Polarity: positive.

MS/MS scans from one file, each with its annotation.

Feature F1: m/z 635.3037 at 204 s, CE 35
70.0658/33[C4H8N+] 86.0606/82[C4H8NO+] 120.0809/19[C8H10N+] 143.0815/59[C6H11N2O2+] 166.0862/31[C9H12NO2+] 171.0763/100[C7H11N2O3+] 217.1181/18[C9H17N2O4+] 277.1180/36[C14H17N2O4+] 300.1186/68[C12H18N3O6+] 465.1974/39[C21H29N4O8+]
Interpretation: Likely formula C29H42N6O10 ([M+H]+, ion C29H43N6O10+). Likely class: Carboxylic acids and derivatives.
Chance of each structure for C29H42N6O10 [M+H]+: CCC(C)C(NC(=O)CN)C(=O)N1CC(O)CC1C(=O)NCC(=O)NC(CCC(=O)O)C(=O)NC(Cc1ccccc1)C(=O)O (in silico) 0.13 | CC(C)CC(NC(=O)CN)C(=O)N1CC(O)CC1C(=O)NCC(=O)NC(CCC(=O)O)C(=O)NC(Cc1ccccc1)C(=O)O (in silico) 0.06 | not listed 0.81

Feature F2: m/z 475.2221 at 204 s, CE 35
56.0502/5[C3H6N+] 70.0658/100[C4H8N+] 104.0532/5[C4H10NS+] 171.0763/22[C7H11N2O3+] 183.1490/5[C10H19N2O+] 219.0797/9[C8H15N2O3S+] 229.1545/72[C11H21N2O3+]
Interpretation: Ion formula C20H35N4O7S+; adduct and structure open.

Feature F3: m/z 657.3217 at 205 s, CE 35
70.0658/15[C4H8N+] 86.0970/7[C5H12N+] 274.1522/8 362.1682/7 459.2207/18 556.2734/48[C26H39N5NaO7+] 595.3204/33 613.2944/7 639.3095/8 657.3194/100[C30H46N6NaO9+ precursor]
Interpretation: Likely formula C30H46N6O9 ([M+Na]+, ion C30H46N6NaO9+). Likely class: Polypeptides.
Chance of each structure for C30H46N6O9 [M+Na]+: CC(C)CC(NC(=O)C1CCCN1C(=O)C1CCC(=O)N1)C(=O)N1CCCC1C(=O)N1CCCC1C(=O)NC(C(=O)O)C(C)O (in silico) 0.13 | CCC(C)C(NC(=O)C1CCCN1C(=O)C1CCC(=O)N1)C(=O)N1CCCC1C(=O)N1CCCC1C(=O)NC(C(=O)O)C(C)O (in silico) 0.07 | not listed 0.80

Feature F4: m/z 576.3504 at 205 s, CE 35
70.0658/50[C4H8N+] 86.0969/12[C5H12N+] 110.0715/100[C5H8N3+] 116.0708/32[C5H10NO2+] 178.1337/37[C10H16N3+] 183.1491/71[C10H19N2O+] 211.1439/58[C11H19N2O2+] 223.1551/72 251.1499/54 326.2070/13[C16H28N3O4+]
Interpretation: Likely formula C28H45N7O6 ([M+H]+, ion C28H46N7O6+). Likely class: Polypeptides.
Chance of each structure for C28H45N7O6 [M+H]+: CC(C)CC(NC(=O)C1CCCN1C(=O)C(CC(C)C)NC(=O)C(N)Cc1cnc[nH]1)C(=O)N1CCCC1C(=O)O 0.30 | CC(C)CC(N)C(=O)NC(Cc1cnc[nH]1)C(=O)N1CCCC1C(=O)NC(CC(C)C)C(=O)N1CCCC1C(=O)O (in silico) 0.04 | not listed 0.66

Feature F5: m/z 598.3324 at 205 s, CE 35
70.0658/9[C4H8N+] 132.0533/8[C5H7N3Na+] 245.1372/5 251.1360/7 291.1425/12 348.1893/6[C16H27N3NaO4+] 388.1949/29 455.2736/31[C22H36N6NaO3+] 501.2790/41[C23H38N6NaO5+ (loss of C5H7NO)] 598.3316/100[C28H45N7NaO6+ precursor]
Interpretation: Likely formula C28H45N7O6 ([M+Na]+, ion C28H45N7NaO6+). Likely class: Polypeptides.
Chance of each structure for C28H45N7O6 [M+Na]+: CC(C)CC(NC(=O)C1CCCN1C(=O)C(CC(C)C)NC(=O)C(N)Cc1cnc[nH]1)C(=O)N1CCCC1C(=O)O 0.30 | CCC(C)C(NC(=O)C1CCCN1C(=O)C(NC(=O)C(N)Cc1cnc[nH]1)C(C)CC)C(=O)N1CCCC1C(=O)O (in silico) 0.04 | not listed 0.66

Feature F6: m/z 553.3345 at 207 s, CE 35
70.0658/100[C4H8N+] 86.0969/17[C5H12N+] 87.0558/19[C3H7N2O+] 167.0814/13[C8H11N2O2+] 183.1491/16[C10H19N2O+] 211.1439/14[C11H19N2O2+] 212.1028/40[C9H14N3O3+] 229.1544/92[C11H21N2O3+] 309.1441/19[C15H21N2O5+] 325.1866/12[C15H25N4O4+]
Interpretation: Likely formula C26H44N6O7 ([M+H]+, ion C26H45N6O7+).

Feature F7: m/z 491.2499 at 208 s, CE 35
70.0658/100[C4H8N+] 72.0814/20[C4H10N+] 102.0553/5[C4H8NO2+] 166.0862/5[C9H12NO2+] 201.1233/9[C9H17N2O3+] 263.1387/57[C14H19N2O3+]
Interpretation: Ion formula C24H35N4O7+; adduct and structure open. Likely class: Carboxylic acids and derivatives.

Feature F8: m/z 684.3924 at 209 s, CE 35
70.0658/59[C4H8N+] 86.0969/73[C5H12N+] 102.0554/6[C4H8NO2+] 133.0607/10[C4H9N2O3+] 185.1648/7[C10H21N2O+] 213.0868/14[C9H13N2O4+] 215.1389/51[C10H19N2O3+] 230.1134/81[C9H16N3O4+] 243.1336/100[C11H19N2O4+] 356.2175/24
Interpretation: Ion formula C31H54N7O10+; adduct and structure open. Likely class: Carboxylic acids and derivatives.

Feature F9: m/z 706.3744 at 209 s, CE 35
70.0658/25[C4H8N+] 350.2049/30 375.2361/100 447.2207/31 449.2730/17 464.2474/34 592.3303/23[C24H46N7O10+] 617.3624/59[C29H50N6NaO7+ (loss of C2H3NO3)] 689.3470/52[C31H50N6NaO10+ (loss of NH3)] 706.3736/62[C31H53N7NaO10+ precursor]
Interpretation: Likely formula C31H53N7O10 ([M+Na]+, ion C31H53N7NaO10+). Likely class: Carboxylic acids and derivatives.

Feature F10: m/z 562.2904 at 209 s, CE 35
56.0502/8[C3H6N+] 70.0658/90[C4H8N+] 74.0607/5[C3H8NO+] 104.0532/38[C4H10NS+] 130.0863/10[C6H12NO2+] 141.0658/6[C6H9N2O2+] 175.1077/8[C7H15N2O3+] 185.0920/23[C8H13N2O3+] 203.1026/8[C8H15N2O4+] 229.1545/100[C11H21N2O3+]
Interpretation: Likely formula C24H43N5O8S ([M+H]+, ion C24H44N5O8S+).
Chance of each structure for C24H43N5O8S [M+H]+: CSCCC(NC(=O)C(NC(=O)C(N)C(C)O)C(C)O)C(=O)N1CCCC1C(=O)NC(CC(C)C)C(=O)O (in silico) 0.07 | CCC(C)C(NC(=O)C1CCCN1C(=O)C(CCSC)NC(=O)C(NC(=O)C(N)C(C)O)C(C)O)C(=O)O (in silico) 0.05 | not listed 0.88

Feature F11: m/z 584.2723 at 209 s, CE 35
269.0926/13 284.1035/15 286.0829/22 330.1090/40 374.1353/18 383.1354/32[C14H24N4NaO5S+] 427.1617/81[C16H28N4NaO6S+] 471.1879/76[C18H32N4NaO7S+] 540.2455/50[C22H39N5NaO7S+ (loss of C2H4O)] 584.2715/100[C24H43N5NaO8S+ precursor]
Interpretation: Likely formula C24H43N5O8S ([M+Na]+, ion C24H43N5NaO8S+).

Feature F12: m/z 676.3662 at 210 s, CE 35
70.0658/77[C4H8N+] 86.0969/35[C5H12N+] 127.0867/65[C6H11N2O+] 136.0757/100[C8H10NO+] 155.0814/90[C7H11N2O2+] 181.0970/24[C9H13N2O2+] 183.1492/49[C10H19N2O+] 211.1440/17[C11H19N2O2+] 240.1704/20[C12H22N3O2+] 268.1653/29[C13H22N3O3+]
Interpretation: Likely formula C32H49N7O9 ([M+H]+, ion C32H50N7O9+). Likely class: Carboxylic acids and derivatives.

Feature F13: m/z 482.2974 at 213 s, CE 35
70.0658/100[C4H8N+] 86.0969/13[C5H12N+] 127.0867/47[C6H11N2O+] 155.0814/49[C7H11N2O2+] 183.1492/60[C10H19N2O+] 211.1440/11[C11H19N2O2+] 215.1389/48[C10H19N2O3+] 268.1652/8[C13H22N3O3+] 272.1602/40[C12H22N3O4+] 482.2986/15[C23H40N5O6+ precursor]
Interpretation: Likely formula C23H39N5O6 ([M+H]+, ion C23H40N5O6+). Likely class: Polypeptides.
Chance of each structure for C23H39N5O6 [M+H]+: CC(C)CC(NC(=O)C1CCCN1)C(=O)NCC(=O)N1CCCC1C(=O)NC(C(=O)O)C(C)C (in silico) 0.09 | CCC(C)C(NC(=O)C1CCCN1)C(=O)NCC(=O)N1CCCC1C(=O)NC(C(=O)O)C(C)C (in silico) 0.07 | not listed 0.84

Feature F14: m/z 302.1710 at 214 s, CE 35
68.0501/9[C4H6N+] 86.0605/100[C4H8NO+] 86.0969/6[C5H12N+] 132.1019/4[C6H14NO2+] 143.0815/29[C6H11N2O2+] 143.1175/5[C7H15N2O+] 171.0763/22[C7H11N2O3+] 189.1232/7[C8H17N2O3+] 302.1707/7[C13H24N3O5+ precursor]
Interpretation: Likely formula C13H23N3O5 ([M+H]+, ion C13H24N3O5+). Likely class: Carboxylic acids and derivatives.
Chance of each structure for C13H23N3O5 [M+H]+: CC(C)CC(NC(=O)CNC(=O)C1CC(O)CN1)C(=O)O (in silico) 0.10 | CCC(C)C(NC(=O)CNC(=O)C1CC(O)CN1)C(=O)O (in silico) 0.06 | not listed 0.84

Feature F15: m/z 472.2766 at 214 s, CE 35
68.0501/7[C4H6N+] 86.0605/100[C4H8NO+] 86.0969/18[C5H12N+] 132.1019/5[C6H14NO2+] 143.0815/32[C6H11N2O2+] 143.1177/18[C7H15N2O+] 171.0763/46[C7H11N2O3+] 189.1232/12[C8H17N2O3+] 302.1706/69[C13H24N3O5+]
Interpretation: Likely formula C21H37N5O7 ([M+H]+, ion C21H38N5O7+). Likely class: Carboxylic acids and derivatives.

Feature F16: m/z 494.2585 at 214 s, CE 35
70.0658/8[C4H8N+] 211.0690/5[C7H12N2NaO4+] 324.1526/12 381.1738/100[C15H26N4NaO6+] 494.2576/57[C21H37N5NaO7+ precursor]
Interpretation: Likely formula C21H37N5O7 ([M+Na]+, ion C21H37N5NaO7+).

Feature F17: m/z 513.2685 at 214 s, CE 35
138.0525/23[C5H9NNaO2+] 158.0576/8[C8H9NNaO+] 204.0630/7[C9H11NNaO3+] 251.1363/6 303.1311/44 400.1837/92[C19H27N3NaO5+] 513.2678/100[C25H38N4NaO6+ precursor]
Interpretation: Likely formula C25H38N4O6 ([M+Na]+, ion C25H38N4NaO6+). Likely class: Carboxylic acids and derivatives.
Chance of each structure for C25H38N4O6 [M+Na]+: tyrosyl-l-valyl-l-prolyl-l-leucine, CC(C)CC(NC(=O)C1CCCN1C(=O)C(NC(=O)C(N)Cc1ccc(O)cc1)C(C)C)C(=O)O 0.20 | CCC(C)C(NC(=O)C1CCCN1C(=O)C(NC(=O)C(N)Cc1ccc(O)cc1)C(C)C)C(=O)O (in silico) 0.03 | not listed 0.77

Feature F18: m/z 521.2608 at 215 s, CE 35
70.0658/100[C4H8N+] 86.0970/11[C5H12N+] 136.0757/51[C8H10NO+] 197.1284/9[C10H17N2O2+] 199.1077/31[C9H15N2O3+] 227.1024/35[C10H15N2O4+] 233.1283/18[C13H17N2O2+] 243.1338/20[C11H19N2O4+] 261.1206/10[C9H17N4O5+] 358.1970/25[C16H28N3O6+]
Interpretation: Likely formula C25H36N4O8 ([M+H]+, ion C25H37N4O8+).
Chance of each structure for C25H36N4O8 [M+H]+: CCC(C)C(NC(=O)C(CCC(=O)O)NC(=O)C1CCCN1C(=O)C(N)Cc1ccc(O)cc1)C(=O)O (in silico) 0.06 | CC(C)CC(NC(=O)C(CCC(=O)O)NC(=O)C1CCCN1C(=O)C(N)Cc1ccc(O)cc1)C(=O)O (in silico) 0.05 | not listed 0.89

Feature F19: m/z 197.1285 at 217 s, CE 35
67.0549/3[C5H7+] 69.0705/4[C5H9+] 95.0859/4[C7H11+] 99.0557/5[C4H7N2O+ (loss of C6H10O)] 109.1015/6[C8H13+ (loss of C2H4N2O2)] 111.0556/3[C5H7N2O+ (loss of C5H10O)] 136.1120/7[C9H14N+ (loss of CH3NO2)] 154.1225/4[C9H16NO+ (loss of HNCO)] 179.1177/32[C10H15N2O+ (loss of H2O)] 197.1282/100[C10H17N2O2+ precursor]
Interpretation: Ion formula C10H17N2O2+; adduct and structure open.

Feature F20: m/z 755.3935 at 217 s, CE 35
70.0658/91[C4H8N+] 86.0969/38[C5H12N+] 125.0711/5[C6H9N2O+] 167.0814/23[C8H11N2O2+] 184.1080/16[C8H14N3O2+] 195.0763/11[C9H11N2O3+] 212.1028/60[C9H14N3O3+] 229.1545/100[C11H21N2O3+] 309.1445/10[C15H21N2O5+] 440.2499/12
Interpretation: Likely formula C33H54N8O12 ([M+H]+, ion C33H55N8O12+).

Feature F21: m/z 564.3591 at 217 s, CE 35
70.0658/61 72.0813/11 86.0970/29 87.0447/10[C4H7O2+] 89.0602/100[C4H9O2+] 110.0715/12 120.0810/20 133.0859/47[C6H13O3+] 136.0757/22 203.1025/12
Interpretation: Ion formula C24H54NO13+; adduct and structure open. Likely class: Organooxygen compounds.

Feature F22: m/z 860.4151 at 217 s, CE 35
70.0658/43[C4H8N+] 86.0606/37[C4H8NO+] 120.0810/13[C8H10N+] 143.0815/31[C6H11N2O2+] 155.0814/14[C7H11N2O2+] 171.0763/69[C7H11N2O3+] 188.1031/20[C7H14N3O3+] 203.1025/100[C8H15N2O4+] 260.1239/18[C10H18N3O5+] 373.1714/68
Interpretation: Likely formula C39H57N9O13 ([M+H]+, ion C39H58N9O13+). Likely class: Polypeptides.

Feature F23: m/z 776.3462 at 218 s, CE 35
70.0658/96[C4H8N+] 86.0969/14[C5H12N+] 88.0398/22[C3H6NO2+] 136.0756/60[C8H10NO+] 197.1283/59[C10H17N2O2+] 203.1025/100[C8H15N2O4+] 225.1232/47[C11H17N2O3+] 340.1498/76[C15H22N3O6+] 383.1920/18 411.1867/20
Interpretation: Ion formula C35H50N7O13+; adduct and structure open. Likely class: Polypeptides.

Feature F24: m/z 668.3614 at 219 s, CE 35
70.0658/96[C4H8N+] 125.0710/6[C6H9N2O+] 167.0815/19[C8H11N2O2+] 184.1080/16[C8H14N3O2+] 195.0764/12[C9H11N2O3+] 201.1233/11[C9H17N2O3+] 212.1028/52[C9H14N3O3+] 229.1545/100[C11H21N2O3+] 309.1444/10[C15H21N2O5+] 440.2503/7
Interpretation: Likely formula C30H49N7O10 ([M+H]+, ion C30H50N7O10+).

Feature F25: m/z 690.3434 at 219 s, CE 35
252.0953/24[C9H15N3NaO4+] 319.1736/28 347.1691/17 348.1527/23 349.1478/32 365.1791/41 462.2331/100 575.3154/81[C26H44N6NaO7+] 577.2584/34[C24H38N6NaO9+] 690.3420/67[C30H49N7NaO10+ precursor]
Interpretation: Likely formula C30H49N7O10 ([M+Na]+, ion C30H49N7NaO10+).

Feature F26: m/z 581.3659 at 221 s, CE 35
70.0658/100[C4H8N+] 72.0814/9[C4H10N+] 127.0867/19[C6H11N2O+] 155.0814/24[C7H11N2O2+] 169.1335/99[C9H17N2O+] 197.1283/67[C10H17N2O2+] 215.1389/72[C10H19N2O3+] 272.1601/20[C12H22N3O4+] 310.2122/12[C16H28N3O3+] 367.2336/9[C18H31N4O4+]
Interpretation: Likely formula C28H48N6O7 ([M+H]+, ion C28H49N6O7+). Likely class: Polypeptides.
Chance of each structure for C28H48N6O7 [M+H]+: CC(C)CC(NC(=O)C(NC(=O)C1CCCN1)C(C)C)C(=O)NCC(=O)N1CCCC1C(=O)NC(C(=O)O)C(C)C 0.42 | not listed 0.58

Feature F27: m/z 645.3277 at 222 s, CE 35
56.0502/20[C3H6N+] 70.0658/97[C4H8N+] 86.0969/96[C5H12N+] 104.0532/100[C4H10NS+] 181.0971/37[C9H13N2O2+] 199.1076/25[C9H15N2O3+] 209.0920/35[C10H13N2O3+] 217.1367/53[C10H21N2OS+] 340.1322/86 425.2215/16
Interpretation: Likely formula C28H48N6O9S ([M+H]+, ion C28H49N6O9S+). Likely class: Polypeptides.
Chance of each structure for C28H48N6O9S [M+H]+: CCC(C)C(NC(=O)C(CCSC)NC(=O)C1CCCN1C(=O)C(N)CCC(=O)O)C(=O)NCC(=O)NC(C(=O)O)C(C)C 0.30 | CSCCC(NC(=O)C1CCCN1C(=O)C(N)CCC(=O)O)C(=O)NC(CC(C)C)C(=O)NCC(=O)NC(C(=O)O)C(C)C (in silico) 0.06 | not listed 0.64

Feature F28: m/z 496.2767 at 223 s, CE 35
70.0658/100[C4H8N+] 183.0765/8[C8H11N2O3+] 183.1492/36[C10H19N2O+] 266.1133/29[C12H16N3O4+] 351.2022/28[C17H27N4O4+]
Interpretation: Likely formula C23H37N5O7 ([M+H]+, ion C23H38N5O7+). Likely class: Polypeptides.
Chance of each structure for C23H37N5O7 [M+H]+: CCC(C)C(NC(=O)C1CCCN1C(=O)CNC(=O)C1CCC(=O)N1)C(=O)NC(C(=O)O)C(C)C (in silico) 0.08 | CC(C)CC(NC(=O)C1CCCN1C(=O)CNC(=O)C1CCC(=O)N1)C(=O)NC(C(=O)O)C(C)C (in silico) 0.06 | not listed 0.86

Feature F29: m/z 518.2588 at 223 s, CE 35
209.0532/7[C7H10N2NaO4+] 306.1056/96 373.1841/24[C17H26N4NaO4+] 419.1895/100[C18H28N4NaO6+ (loss of C5H9NO)] 518.2579/80[C23H37N5NaO7+ precursor]
Interpretation: Likely formula C23H37N5O7 ([M+Na]+, ion C23H37N5NaO7+). Likely class: Polypeptides.
Chance of each structure for C23H37N5O7 [M+Na]+: CCC(C)C(NC(=O)C1CCCN1C(=O)CNC(=O)C1CCC(=O)N1)C(=O)NC(C(=O)O)C(C)C (in silico) 0.15 | CC(C)CC(NC(=O)C1CCCN1C(=O)CNC(=O)C1CCC(=O)N1)C(=O)NC(C(=O)O)C(C)C (in silico) 0.07 | not listed 0.78

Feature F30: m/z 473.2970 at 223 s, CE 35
70.0658/14[C4H8N+] 72.0814/6[C4H10N+] 86.0970/100[C5H12N+] 102.0553/8[C4H8NO2+] 118.0865/4[C5H12NO2+] 197.1283/4[C10H17N2O2+] 215.1390/32[C10H19N2O3+] 231.1703/12[C11H23N2O3+] 243.1336/30[C11H19N2O4+]
Interpretation: Ion formula C22H41N4O7+; adduct and structure open.

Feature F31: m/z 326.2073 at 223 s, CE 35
70.0658/100[C4H8N+] 86.0969/21[C5H12N+] 98.0606/7[C5H8NO+] 126.0552/5[C6H8NO2+] 183.1490/7[C10H19N2O+] 185.1651/6[C10H21N2O+] 229.1545/66[C11H21N2O3+ (loss of C5H7NO)] 326.2069/13[C16H28N3O4+ precursor]
Interpretation: Likely formula C16H27N3O4 ([M+H]+, ion C16H28N3O4+).
Chance of each structure for C16H27N3O4 [M+H]+: Pro-Ile-Pro, CCC(C)C(NC(=O)C1CCCN1)C(=O)N1CCCC1C(=O)O 0.15 | Ile-Pro-Pro, CCC(C)C(N)C(=O)N1CCCC1C(=O)N1CCCC1C(=O)O 0.08 | Pro-Leu-Pro, CC(C)CC(NC(=O)C1CCCN1)C(=O)N1CCCC1C(=O)O 0.07 | not listed 0.70

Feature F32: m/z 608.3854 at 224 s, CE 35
70.0658/18 72.0814/4 86.0970/11 87.0446/14[C4H7O2+] 89.0602/100[C4H9O2+ from *CCOCCO] 110.0716/5 120.0810/5 129.1022/5 133.0860/46[C6H13O3+ from *CCOCCOCCO] 177.1122/7[C8H17O4+ from *CCOCCOCCOCCO]
Interpretation: [M+NH4]+ of C26H54O14: HO-PEG13-OH, OCCOCCOCCOCCOCCOCCOCCOCCOCCOCCOCCOCCOCCO. Likely class: Organooxygen compounds.
Chance of each structure for C26H54O14 [M+NH4]+: HO-PEG13-OH, OCCOCCOCCOCCOCCOCCOCCOCCOCCOCCOCCOCCOCCO 0.93 | not listed 0.07

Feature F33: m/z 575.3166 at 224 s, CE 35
70.0658/9[C4H8N+] 138.0525/10[C5H9NNaO2+] 222.1211/14[C9H17N3NaO2+] 235.1051/16[C10H16N2NaO3+] 268.1264/12 348.1895/11[C16H27N3NaO4+] 365.1791/35 445.2050/16[C20H30N4NaO6+] 462.2315/100[C20H33N5NaO6+] 575.3155/93[C26H44N6NaO7+ precursor]
Interpretation: Likely formula C26H44N6O7 ([M+Na]+, ion C26H44N6NaO7+). Likely class: Polypeptides.
Chance of each structure for C26H44N6O7 [M+Na]+: CCC(C)C(NC(=O)C(N)CC(N)=O)C(=O)N1CCCC1C(=O)N1CCCC1C(=O)NC(CC(C)C)C(=O)O 0.43 | CCC(C)C(NC(=O)C1CCCN1C(=O)C1CCCN1C(=O)C(NC(=O)C(N)CC(N)=O)C(C)CC)C(=O)O (in silico) 0.03 | not listed 0.54

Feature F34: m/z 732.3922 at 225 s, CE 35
70.0658/100[C4H8N+] 84.0449/48[C4H6NO+] 86.0969/32[C5H12N+] 101.0713/69[C4H9N2O+] 120.0809/68[C8H10N+] 199.1076/36[C9H15N2O3+] 227.1023/44[C10H15N2O4+] 229.1180/30[C10H17N2O4+] 233.1646/39[C14H21N2O+] 344.1813/40[C15H26N3O6+]
Interpretation: Likely formula C35H53N7O10 ([M+H]+, ion C35H54N7O10+). Likely class: Carboxylic acids and derivatives.
Chance of each structure for C35H53N7O10 [M+H]+: CC(C)CC(NC(=O)C(N)Cc1ccccc1)C(=O)NC(CCC(N)=O)C(=O)N1CCCC1C(=O)NC(CCC(=O)O)C(=O)NC(C(=O)O)C(C)C (in silico) 0.19 | not listed 0.81

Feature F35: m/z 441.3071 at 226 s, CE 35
70.0658/100[C4H8N+] 72.0814/9[C4H10N+] 86.0969/69[C5H12N+] 116.0708/19[C5H10NO2+] 183.1491/46[C10H19N2O+] 185.1658/19[C10H21N2O+] 211.1439/27[C11H19N2O2+] 212.1471/8 213.1614/14 229.1546/40[C11H21N2O3+]
Interpretation: Likely formula C22H40N4O5 ([M+H]+, ion C22H41N4O5+). Likely class: Polypeptides.

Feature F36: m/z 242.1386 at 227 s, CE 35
55.0550/15[C4H7+] 81.0704/13[C6H9+] 83.0861/11[C6H11+] 97.1016/31[C7H13+] 107.0858/13[C8H11+] 125.0962/18[C8H13O+] 133.1012/13[C10H13+] 196.1326/11[C11H18NO2+ (loss of CH2O2)] 206.1174/11[C12H16NO2+ (loss of 2 H2O)] 224.1280/100[C12H18NO3+ (loss of H2O)]
Interpretation: Likely formula C12H19NO4 ([M+H]+, ion C12H20NO4+).

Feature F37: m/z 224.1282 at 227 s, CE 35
55.0550/23[C4H7+] 67.0549/21[C5H7+] 79.0548/24[C6H7+] 81.0704/33[C6H9+] 96.0448/41[C5H6NO+] 107.0858/21[C8H11+] 122.0602/20[C7H8NO+] 133.1012/33[C10H13+ (loss of C2H5NO3)] 206.1174/24[C12H16NO2+ (loss of H2O)] 224.1279/100[C12H18NO3+ precursor]
Interpretation: Ion formula C12H18NO3+; adduct and structure open. May be an in-source fragment of F36.

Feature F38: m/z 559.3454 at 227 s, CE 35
86.0969/100[C5H12N+] 155.1178/7[C8H15N2O+] 171.1127/19[C8H15N2O2+] 173.1284/13[C8H17N2O2+] 202.0821/7[C7H12N3O4+] 228.1340/10[C10H18N3O3+] 269.1605/11 287.1710/10[C12H23N4O4+] 297.1554/25 315.1659/13[C13H23N4O5+]
Interpretation: Likely formula C25H46N6O8 ([M+H]+, ion C25H47N6O8+). Likely class: Carboxylic acids and derivatives.
